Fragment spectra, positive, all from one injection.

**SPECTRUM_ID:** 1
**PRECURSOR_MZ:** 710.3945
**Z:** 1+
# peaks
710.3952  100 C45H55F2NO2P+ (precursor),
639.3580  11,
692.3848  8,
621.3474  6,
666.3646  3,
640.3610  2,
693.3884  2,
511.3102  1,
595.3685  1 C40H52O2P+,
622.3476  1,
648.3566  1
Annotation: Formula only (level 4): ion C45H55F2NO2P+; adduct uncertain. Observed at 4.4 min.

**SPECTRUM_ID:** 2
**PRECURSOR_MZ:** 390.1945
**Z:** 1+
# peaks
164.0376  100 C5H10NO3S+,
162.0220  95 C5H8NO3S+,
122.0270  72 C3H8NO2S+,
130.0499  66 C5H8NO3+,
149.1326  25 C11H17+,
191.1431  15 C13H19O+,
146.0271  15 C5H8NO2S+,
209.1536  7 C13H21O2+,
118.0321  6 C4H8NOS+,
163.1482  6 C12H19+,
139.0754  6 C8H11O2+,
173.1326  4 C13H17+,
109.1012  4,
147.1169  3,
163.0256  3,
153.0911  3,
312.1627  3,
121.0649  3,
165.0413  3,
135.0804  3,
107.0855  3,
120.9954  2,
113.0597  2,
330.1736  2,
116.0164  2,
183.1201  2,
131.0532  2,
267.1414  2,
121.1012  1,
243.1416  1,
284.1678  1,
150.1358  1,
326.1786  1,
192.1464  1,
127.0754  1,
123.0303  1
Annotation: Ion C18H32NO6S+, likely [M+H]+ of C18H31NO6S; structure open. Estimated probability 0.96. Observed at 4.3 min.

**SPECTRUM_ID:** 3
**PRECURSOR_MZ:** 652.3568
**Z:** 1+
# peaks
201.1235  100,
319.1655  52 C17H23N2O4+,
334.1976  15 C14H28N3O6+,
635.3634  11,
401.2397  7,
202.1270  5,
320.1688  5,
165.1024  4,
183.1127  3,
130.0865  3,
102.0914  3,
154.0864  3,
220.1333  2,
283.1295  2,
301.1394  2,
100.0394  2,
113.0597  2,
229.1550  1,
133.0860  1,
120.0809  1,
116.0706  1,
437.2759  1,
591.3722  1,
138.0914  1
Annotation: C31H50N5O10+ fits the precursor and fragments; [M+H]+ of C31H49N5O10. Structure not assigned. Observed at 3.9 min.

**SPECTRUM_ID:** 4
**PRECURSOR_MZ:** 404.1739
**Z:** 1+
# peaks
164.0378  100 C5H10NO3S+,
223.1332  89 C13H19O3+,
122.0272  86 C3H8NO2S+,
163.1120  76 C11H15O+,
344.1531  59 C16H26NO5S+ (C2H4O2 lost),
298.1475  47 C15H24NO3S+,
145.1014  35 C11H13+,
205.1226  25 C13H17O2+,
135.1169  24 C10H15+,
146.0273  19 C5H8NO2S+,
241.1437  12 C13H21O4+,
127.0392  12 C6H7O3+,
111.0805  10 C7H11O+,
187.1119  10 C13H15O+,
161.1330  10 C12H17+,
224.1366  10,
111.0443  9 C6H7O2+,
130.0501  8 C5H8NO3+,
107.0857  8 C8H11+,
340.1574  8 C17H26NO4S+ (CH2O2 + H2O lost),
145.0650  7 C10H9O+,
181.1223  7 C11H17O2+,
118.0323  7 C4H8NOS+,
119.0857  6 C9H11+,
107.0492  6 C7H7O+,
177.1274  6 C12H17O+,
201.1235  6,
362.1632  6 C16H28NO6S+ (C2H2O lost),
281.1211  5 C15H21O3S+,
358.1689  5 C17H28NO5S+ (CH2O2 lost),
326.1419  5 C16H24NO4S+ (C2H6O3 lost),
345.1554  5,
164.1153  4,
386.1623  4 C18H28NO6S+ (H2O lost),
149.0601  4 C9H9O2+,
299.1505  4
Annotation: Ion C18H30NO7S+, likely [M+H]+ of C18H29NO7S; structure open. Estimated probability 0.96. Observed at 4.0 min.

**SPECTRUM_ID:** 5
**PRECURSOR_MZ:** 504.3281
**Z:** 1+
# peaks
233.1498  100 C10H21N2O4+,
303.1705  40,
450.2967  38 C24H40N3O5+ (3 H2O lost),
298.1764  23 C14H24N3O4+,
219.1341  19 C9H19N2O4+,
215.1393  18 C10H19N2O3+,
185.1286  17 C9H17N2O2+,
304.1740  17,
337.2125  12,
204.1385  11 C13H18NO+,
132.1020  10 C6H14NO2+,
254.1751  8 C14H24NO3+,
187.1443  7 C9H19N2O2+,
234.1533  7,
451.2997  7,
201.1232  6,
226.1804  5 C13H24NO2+,
236.1646  5 C14H22NO2+,
319.2018  5,
404.2912  4,
284.1607  3,
424.2806  3,
186.1323  3,
468.3078  3,
205.1418  3,
252.1708  2,
299.1800  2,
185.0922  2,
432.2862  2,
309.2173  2,
168.1019  2,
291.2069  2,
293.1862  2,
283.1292  1,
120.0809  1,
118.0863  1
Annotation: Ion C24H46N3O8+, likely [M+H]+ of C24H45N3O8; structure open. Estimated probability 0.98. Observed at 4.1 min.

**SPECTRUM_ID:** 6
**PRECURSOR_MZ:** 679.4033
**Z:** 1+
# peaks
201.1235  100,
319.1655  55,
361.2449  28 C16H33N4O5+,
161.1286  9 C7H17N2O2+,
401.2398  9 C18H33N4O6+,
243.1342  6,
320.1690  5,
202.1271  4,
283.1289  4,
165.1024  3,
183.1130  3,
154.0864  3,
437.2759  2,
362.2482  2,
219.1342  2,
519.2812  2,
102.0914  2,
220.1330  2,
100.0393  2,
217.1186  2,
309.1809  1,
310.1844  1,
443.2505  1
Annotation: Ion C33H55N6O9+, likely [M+H]+ of C33H54N6O9; structure open. Class: Benzene and substituted derivatives. Estimated probability 0.95. Observed at 3.9 min.
Ranked candidates for C33H54N6O9 [M+H]+: CC(=O)N(O)CCCCCNC(=O)CCC(=O)N(O)CCCCCNC(=O)CCC(=O)N(O)CCCCCNC(=O)Cc1ccccc1 (0.23) | CC(=O)NCCCCCN(O)C(=O)CCC(=O)NCCCCCN(O)C(=O)CCC(=O)NCCCCCN(O)C(=O)Cc1ccccc1 (in silico) (0.03) | none of these (0.74)

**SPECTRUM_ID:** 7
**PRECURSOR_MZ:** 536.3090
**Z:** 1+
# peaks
326.2078  100 C16H28N3O4+,
229.1550  47 C11H21N2O3+,
327.2112  12,
195.1130  4,
201.1235  3,
230.1584  3,
308.1609  3,
126.0551  3,
183.1131  1,
319.1657  1
Annotation: Ion C26H42N5O7+, likely [M+H]+ of C26H41N5O7; structure open. Estimated probability 0.99. Observed at 3.9 min.
Ranked candidates for C26H41N5O7 [M+H]+: CCC(C)C(NC(=O)C1CCCN1C(=O)C1CCCN1C(=O)C(NC(=O)C1CCC(=O)N1)C(C)C)C(=O)O (in silico) (0.10) | CC(C)CC(NC(=O)C1CCCN1C(=O)C1CCCN1C(=O)C(NC(=O)C1CCC(=O)N1)C(C)C)C(=O)O (in silico) (0.06) | none of these (0.84)

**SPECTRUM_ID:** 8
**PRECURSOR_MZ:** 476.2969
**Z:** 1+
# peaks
233.1498  100 C10H21N2O4+,
440.2758  50 C22H38N3O6+ (2 H2O lost),
219.1342  40 C9H19N2O4+,
298.1763  36 C14H24N3O4+,
226.1440  32 C12H20NO3+,
216.1597  32 C11H22NO3+,
215.1393  27 C10H19N2O3+,
198.1490  19 C11H20NO2+,
132.1021  18 C6H14NO2+,
244.1545  16 C12H22NO4+,
284.1607  13 C13H22N3O4+,
327.1917  13 C16H27N2O5+,
187.1443  12 C9H19N2O2+,
240.1595  12 C13H22NO3+,
230.1753  11 C12H24NO3+,
201.1234  11,
212.1646  7 C12H22NO2+,
309.1809  7,
441.2792  7,
422.2653  6 C22H36N3O5+ (3 H2O lost),
258.1701  6 C13H24NO4+,
394.2703  6 C21H36N3O4+ (CH6O4 lost),
234.1532  5,
341.2072  5 C17H29N2O5+,
125.0962  5 C8H13O+,
173.1286  5 C8H17N2O2+,
118.0863  4 C5H12NO2+,
299.1797  3,
283.1656  3,
138.0551  3,
139.1117  3,
139.0866  2,
281.1864  2,
252.1708  2,
323.1968  2,
220.1374  2
Annotation: Ion C22H42N3O8+, likely [M+H]+ of C22H41N3O8; structure open. Estimated probability 0.98. Observed at 4.3 min.

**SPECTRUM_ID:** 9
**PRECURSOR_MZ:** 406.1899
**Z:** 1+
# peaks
164.0378  100 C5H10NO3S+,
122.0272  63 C3H8NO2S+,
161.1327  54 C12H17+,
130.0500  21 C5H8NO3+,
207.1382  20 C13H19O2+,
189.1276  13 C13H17O+,
328.1580  13 C16H26NO4S+ (C2H6O3 lost),
146.0272  12 C5H8NO2S+,
310.1474  10 C16H24NO3S+ (C2H8O4 lost),
179.1433  7 C12H19O+,
151.0755  5 C9H11O2+,
118.0322  5 C4H8NOS+,
119.0857  5 C9H11+,
147.1170  5 C11H15+,
163.1484  5 C12H19+,
282.1526  4 C15H24NO2S+,
105.0700  4 C8H9+,
139.0755  4,
133.1013  3,
162.1361  3,
121.1012  3,
153.0911  3,
149.1327  3,
137.0599  3,
165.0414  2,
225.1489  2,
324.1638  2,
137.1327  2,
107.0857  2,
370.1689  2,
133.0648  2,
125.0598  2,
123.1169  2,
135.1169  2,
346.1684  2,
135.0804  2
Annotation: Ion C18H32NO7S+, likely [M+H]+ of C18H31NO7S; structure open. Class: Carboxylic acids and derivatives. Estimated probability 0.99. Observed at 4.0 min.

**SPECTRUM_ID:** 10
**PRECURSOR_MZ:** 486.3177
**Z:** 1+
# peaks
233.1498  100 C10H21N2O4+,
298.1764  46 C14H24N3O4+,
215.1393  33 C10H19N2O3+,
219.1342  31 C9H19N2O4+,
450.2966  29 C24H40N3O5+ (2 H2O lost),
132.1020  25 C6H14NO2+,
187.1443  19 C9H19N2O2+,
284.1608  14 C13H22N3O4+,
236.1646  12 C14H22NO2+,
201.1235  11,
226.1804  11 C13H24NO2+,
254.1753  7 C14H24NO3+,
319.2020  7,
337.2124  7 C18H29N2O4+,
234.1534  7,
252.1706  7 C13H22N3O2+,
173.1286  6 C8H17N2O2+,
404.2911  6 C23H38N3O3+ (CH6O4 lost),
118.0863  6 C5H12NO2+,
451.3006  5,
432.2865  5 C24H38N3O4+ (3 H2O lost),
185.0923  4 C8H13N2O3+,
309.2172  4 C17H29N2O3+,
250.1805  4,
268.1910  4,
129.1024  3,
291.2068  3,
139.0867  3,
293.1858  3,
299.1806  3,
167.0818  3,
169.1337  3,
424.2811  3,
333.2180  3,
254.1501  2,
208.1699  2
Annotation: Ion C24H44N3O7+, likely [M+H]+ of C24H43N3O7; structure open. Estimated probability 0.98. Observed at 4.1 min.

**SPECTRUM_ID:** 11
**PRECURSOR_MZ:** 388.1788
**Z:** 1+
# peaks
161.1328  100 C12H17+,
164.0378  98 C5H10NO3S+,
122.0271  65 C3H8NO2S+,
130.0500  27 C5H8NO3+,
146.0271  13 C5H8NO2S+,
207.1381  12 C13H19O2+,
119.0857  11 C9H11+,
189.1275  11 C13H17O+,
265.1260  11 C15H21O2S+,
162.0221  10 C5H8NO3S+,
151.0755  10 C9H11O2+,
179.1432  10 C12H19O+,
328.1580  9 C16H26NO4S+ (C2H4O2 lost),
105.0700  7 C8H9+,
133.1012  7 C10H13+,
147.1169  6 C11H15+,
282.1523  6 C15H24NO2S+,
324.1631  6 C17H26NO3S+ (CH2O2 + H2O lost),
137.0598  6 C8H9O2+,
118.0322  6 C4H8NOS+,
162.1361  6,
121.1013  5 C9H13+,
163.1483  5 C12H19+,
109.1013  4 C8H13+,
139.0755  4 C8H11O2+,
107.0856  4,
135.1169  3,
165.0912  3,
119.0493  3,
378.2130  3,
378.7140  3,
123.1169  3,
133.0649  3,
147.0804  3,
165.0413  3,
125.0598  3
Annotation: Ion C18H30NO6S+, likely [M+H]+ of C18H29NO6S; structure open. Class: Carboxylic acids and derivatives. Estimated probability 0.98. Observed at 4.0 min.

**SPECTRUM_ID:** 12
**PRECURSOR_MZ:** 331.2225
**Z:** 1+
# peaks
201.1235  100,
219.1342  90 C9H19N2O4+,
102.0915  20 C5H12NO+,
313.2126  13 C16H29N2O4+ (H2O lost),
165.1025  12 C9H13N2O+,
100.0394  11 C4H6NO2+,
331.2234  11 C16H31N2O5+ (precursor),
119.1180  11 C5H15N2O+,
154.0864  10 C8H12NO2+,
231.2069  6 C12H27N2O2+,
220.1379  5,
202.1271  5,
183.1130  4 C9H15N2O2+,
214.1802  4,
138.0914  3,
137.1075  3,
112.0395  2,
168.1021  2,
169.0861  2,
138.0551  2,
122.0966  2,
123.0806  2,
187.1444  1,
120.0809  1,
184.0973  1,
314.2151  1,
194.0817  1,
144.0446  1,
109.0649  1,
149.1326  1
Annotation: Ion C16H31N2O5+, likely [M+H]+ of C16H30N2O5; structure open. Estimated probability 1.00. Observed at 4.3 min.

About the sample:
Source: Streptomyces sp.
MS platform: Q Exactive
Preparation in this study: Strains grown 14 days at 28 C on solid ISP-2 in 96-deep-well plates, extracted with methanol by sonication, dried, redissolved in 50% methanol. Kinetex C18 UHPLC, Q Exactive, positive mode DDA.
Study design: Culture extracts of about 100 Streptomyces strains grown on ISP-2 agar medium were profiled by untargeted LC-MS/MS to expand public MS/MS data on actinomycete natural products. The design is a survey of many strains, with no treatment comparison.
Time: 14 days
Method: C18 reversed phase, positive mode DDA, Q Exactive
Medium: ISP-2 agar
Extract: methanol
Material: culture extract
Data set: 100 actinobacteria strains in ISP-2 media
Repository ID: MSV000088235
